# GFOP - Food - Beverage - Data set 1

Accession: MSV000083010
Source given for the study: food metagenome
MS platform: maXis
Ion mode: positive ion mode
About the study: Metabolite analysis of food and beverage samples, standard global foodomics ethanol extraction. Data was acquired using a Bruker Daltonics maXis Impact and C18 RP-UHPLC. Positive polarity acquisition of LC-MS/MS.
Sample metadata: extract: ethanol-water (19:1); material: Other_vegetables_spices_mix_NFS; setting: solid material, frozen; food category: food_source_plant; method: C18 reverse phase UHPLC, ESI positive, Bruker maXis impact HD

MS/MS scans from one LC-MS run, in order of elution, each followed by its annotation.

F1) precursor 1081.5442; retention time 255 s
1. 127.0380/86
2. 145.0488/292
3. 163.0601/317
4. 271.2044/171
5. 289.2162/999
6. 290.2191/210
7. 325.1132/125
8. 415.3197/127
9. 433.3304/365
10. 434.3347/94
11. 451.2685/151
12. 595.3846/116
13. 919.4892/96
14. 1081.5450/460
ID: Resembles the [M+H-H2O]+ spectrum of Tomatoside A (CC(CCC1(O)OC2CC3C4CCC5CC(OC6OC(CO)C(OC7OC(CO)C(O)C(O)C7OC7OC(CO)C(O)C(O)C7O)C(O)C6O)CCC5(C)C4CCC3(C)C2C1C)COC1OC(CO)C(O)C(O)C1O, m/z 1065.5476); the precursor differs by +O. That gives C51H85O24+. Treat the relationship as a lead only.
Peak assignments: 145.0488 C6H9O4+ | 163.0601 C6H11O5+ | 289.2162 C19H29O2+ | 325.1132 C12H21O10+ | 433.3304 C27H45O4+ | 451.2685 C25H39O7+ | 595.3846 C33H55O9+ | 1081.5450 precursor

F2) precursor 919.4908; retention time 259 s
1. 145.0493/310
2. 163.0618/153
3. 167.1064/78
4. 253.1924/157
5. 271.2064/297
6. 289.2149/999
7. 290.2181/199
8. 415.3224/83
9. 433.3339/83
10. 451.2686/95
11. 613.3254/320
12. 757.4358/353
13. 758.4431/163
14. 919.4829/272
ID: The ion is C45H75O19+. Likely class: Steroids and steroid derivatives. Confidence 0.95.
Peak assignments: 145.0493 C6H9O4+ | 167.1064 C10H15O2+ | 271.2064 C19H27O+ | 289.2149 C19H29O2+ | 451.2686 C25H39O7+ | 757.4358 C39H65O14+ | 758.4431 C39H66O14+• | 919.4829 precursor

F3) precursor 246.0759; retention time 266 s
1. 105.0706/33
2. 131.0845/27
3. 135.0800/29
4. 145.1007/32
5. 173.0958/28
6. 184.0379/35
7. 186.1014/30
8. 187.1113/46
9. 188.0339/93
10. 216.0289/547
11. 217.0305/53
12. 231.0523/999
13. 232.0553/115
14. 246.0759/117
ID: Tentative: Haplopine (C13H11NO4, [M+H]+), c12ccoc1nc1c(OC)c(O)ccc1c2OC, or a close isomer. Class: Quinolines and derivatives.
Peak assignments: 188.0339 C10H6NO3+ | 216.0289 C11H6NO4+ | 231.0523 C12H9NO4+• | 246.0759 precursor

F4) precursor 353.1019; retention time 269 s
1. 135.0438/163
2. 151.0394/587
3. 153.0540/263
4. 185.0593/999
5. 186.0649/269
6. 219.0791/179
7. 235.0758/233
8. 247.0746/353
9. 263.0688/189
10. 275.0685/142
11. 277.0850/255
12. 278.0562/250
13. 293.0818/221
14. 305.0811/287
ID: The ion is C20H17O6+. Confidence 1.00.
Peak assignments: 135.0438 C8H7O2+ | 151.0394 C8H7O3+ | 153.0540 C8H9O3+ | 185.0593 C12H9O2+ | 219.0791 C16H11O+ | 235.0758 C16H11O2+ | 247.0746 C17H11O2+ | 263.0688 C17H11O3+ | 275.0685 C18H11O3+ | 277.0850 C18H13O3+ | 278.0562 C17H10O4+• | 293.0818 C18H13O4+ | 305.0811 C19H13O4+

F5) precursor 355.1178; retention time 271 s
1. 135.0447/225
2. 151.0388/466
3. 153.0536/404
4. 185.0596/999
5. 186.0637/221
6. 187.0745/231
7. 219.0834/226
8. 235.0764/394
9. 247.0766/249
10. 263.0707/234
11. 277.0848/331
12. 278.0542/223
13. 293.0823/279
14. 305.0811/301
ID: The ion is C20H19O6+. Confidence 0.99.
Peak assignments: 135.0447 C8H7O2+ | 151.0388 C8H7O3+ | 153.0536 C8H9O3+ | 185.0596 C12H9O2+ | 187.0745 C12H11O2+ | 263.0707 C17H11O3+ | 277.0848 C18H13O3+ | 305.0811 C19H13O4+

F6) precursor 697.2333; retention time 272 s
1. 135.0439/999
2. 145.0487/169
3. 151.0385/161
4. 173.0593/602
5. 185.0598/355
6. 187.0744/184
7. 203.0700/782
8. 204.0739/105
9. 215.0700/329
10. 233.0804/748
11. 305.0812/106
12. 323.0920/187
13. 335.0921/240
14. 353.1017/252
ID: C32H41O17+; most likely C32H40O17 as [M+H]+. No structure assigned. Confidence 0.94.
Peak assignments: 135.0439 C8H7O2+ | 145.0487 C6H9O4+ | 151.0385 C8H7O3+ | 173.0593 C11H9O2+ | 185.0598 C12H9O2+ | 187.0744 C12H11O2+ | 203.0700 C12H11O3+ | 215.0700 C13H11O3+ | 233.0804 C13H13O4+ | 305.0812 C19H13O4+ | 323.0920 C19H15O5+ | 335.0921 C20H15O5+ | 353.1017 C20H17O6+
Structure candidates for C32H40O17 [M+H]+, most likely first: Sesamolinol 4'-O-b-glucosyl (1->6)-O-b-glucoside, COc1cc(OC2OCC3C(c4ccc5c(c4)OCO5)OCC23)ccc1OC1OC(COC2OC(CO)C(O)C(O)C2O)C(O)C(O)C1O (0.29) | COc1cc(C2OCC3C(c4ccc5c(c4)OCO5)OCC23)c(O)cc1OC1OC(COC2OC(CO)C(O)C(O)C2O)C(O)C(O)C1O (in silico) (0.11) | other (0.60)

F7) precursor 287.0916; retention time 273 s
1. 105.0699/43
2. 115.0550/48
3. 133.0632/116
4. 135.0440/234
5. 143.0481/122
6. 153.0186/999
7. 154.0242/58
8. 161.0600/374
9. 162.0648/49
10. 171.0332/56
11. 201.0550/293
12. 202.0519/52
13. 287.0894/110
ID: C16H14O5, [M+H]+: isosakuranetin or an isomer (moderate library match). COc1ccc(C2CC(=O)c3c(O)cc(O)cc3O2)cc1. Compound class: Flavonoids.
Peak assignments: 105.0699 C8H9+ | 153.0186 C7H5O4+ | 161.0600 C10H9O2+ | 287.0894 precursor

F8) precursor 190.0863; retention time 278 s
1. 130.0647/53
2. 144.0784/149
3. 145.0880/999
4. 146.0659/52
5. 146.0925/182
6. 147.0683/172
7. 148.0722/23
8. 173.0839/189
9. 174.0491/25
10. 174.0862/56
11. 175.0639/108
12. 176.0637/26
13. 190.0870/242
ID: C11H12NO2+; most likely C11H11NO2 as [M+H]+. No structure assigned. Confidence 0.95.
Peak assignments: 130.0647 C9H8N+ | 145.0880 C10H11N+• | 147.0683 C9H9NO+• | 173.0839 C11H11NO+• | 190.0870 precursor

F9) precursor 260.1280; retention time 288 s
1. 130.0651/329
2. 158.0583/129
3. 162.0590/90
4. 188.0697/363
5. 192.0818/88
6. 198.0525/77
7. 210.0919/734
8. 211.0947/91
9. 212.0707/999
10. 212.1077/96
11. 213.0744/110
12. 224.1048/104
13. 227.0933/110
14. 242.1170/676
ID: C15H18NO3+; most likely C15H17NO3 as [M+H]+. No structure assigned. Confidence 0.86.
Peak assignments: 130.0651 C9H8N+ | 188.0697 C11H10NO2+ | 210.0919 C14H12NO+ | 212.0707 C13H10NO2+ | 212.1077 C14H14NO+ | 227.0933 C14H13NO2+• | 242.1170 C15H16NO2+
Structure candidates for C15H17NO3 [M+H]+, most likely first: Platydesmine, COc1c2c(nc3ccccc13)OC(C(C)(C)O)C2 (0.29) | COc1c2c(nc3ccccc13)OC(C)(C)C(O)C2 (0.05) | other (0.66)

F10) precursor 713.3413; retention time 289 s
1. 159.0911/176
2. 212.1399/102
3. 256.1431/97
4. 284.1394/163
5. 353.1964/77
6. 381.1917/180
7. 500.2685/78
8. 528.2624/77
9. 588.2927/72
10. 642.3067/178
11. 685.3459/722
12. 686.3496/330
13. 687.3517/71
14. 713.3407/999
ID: C37H45N8O7+; most likely C37H44N8O7 as [M+H]+. No structure assigned. Likely class: Carboxylic acids and derivatives. Confidence 0.99.
Peak assignments: 159.0911 C10H11N2+ | 212.1399 C10H18N3O2+ | 256.1431 C15H18N3O+ | 284.1394 C16H18N3O2+ | 500.2685 C34H34N3O+ | 685.3459 C36H45N8O6+ | 713.3407 precursor
Structure candidates for C37H44N8O7 [M+H]+, most likely first: CC1NC(=O)CNC(=O)CNC(=O)C(Cc2ccccc2)NC(=O)C(Cc2c[nH]c3ccccc23)NC(=O)C2CCCN2C(=O)C2CCCN2C1=O (in silico) (0.21) | other (0.79)

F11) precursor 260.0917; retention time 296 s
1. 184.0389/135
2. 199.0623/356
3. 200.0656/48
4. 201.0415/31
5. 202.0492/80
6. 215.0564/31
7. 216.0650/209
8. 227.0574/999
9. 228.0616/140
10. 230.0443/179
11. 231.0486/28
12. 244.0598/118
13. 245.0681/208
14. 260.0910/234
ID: Neutral formula C14H13NO4 ([M+H]+); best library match Skimmianine, SMILES COc1ccc2c(OC)c3ccoc3nc2c1OC. Isomers are not excluded. Compound class: Organoheterocyclic compounds > Quinolines and derivatives.
Peak assignments: 184.0389 C11H6NO2+ | 199.0623 C12H9NO2+• | 202.0492 C11H8NO3+ | 216.0650 C12H10NO3+ | 227.0574 C13H9NO3+• | 230.0443 C12H8NO4+ | 244.0598 C13H10NO4+ | 245.0681 C13H11NO4+• | 260.0910 precursor

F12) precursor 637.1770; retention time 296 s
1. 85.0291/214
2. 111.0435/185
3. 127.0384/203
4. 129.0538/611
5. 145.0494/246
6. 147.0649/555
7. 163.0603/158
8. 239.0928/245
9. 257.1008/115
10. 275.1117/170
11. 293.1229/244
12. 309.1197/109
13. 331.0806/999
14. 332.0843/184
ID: The ion is C29H33O16+. Confidence 0.98.
Peak assignments: 85.0291 C4H5O2+ | 111.0435 C6H7O2+ | 127.0384 C6H7O3+ | 129.0538 C6H9O3+ | 145.0494 C6H9O4+ | 147.0649 C6H11O4+ | 163.0603 C6H11O5+ | 257.1008 C12H17O6+ | 275.1117 C12H19O7+ | 293.1229 C12H21O8+ | 331.0806 C17H15O7+
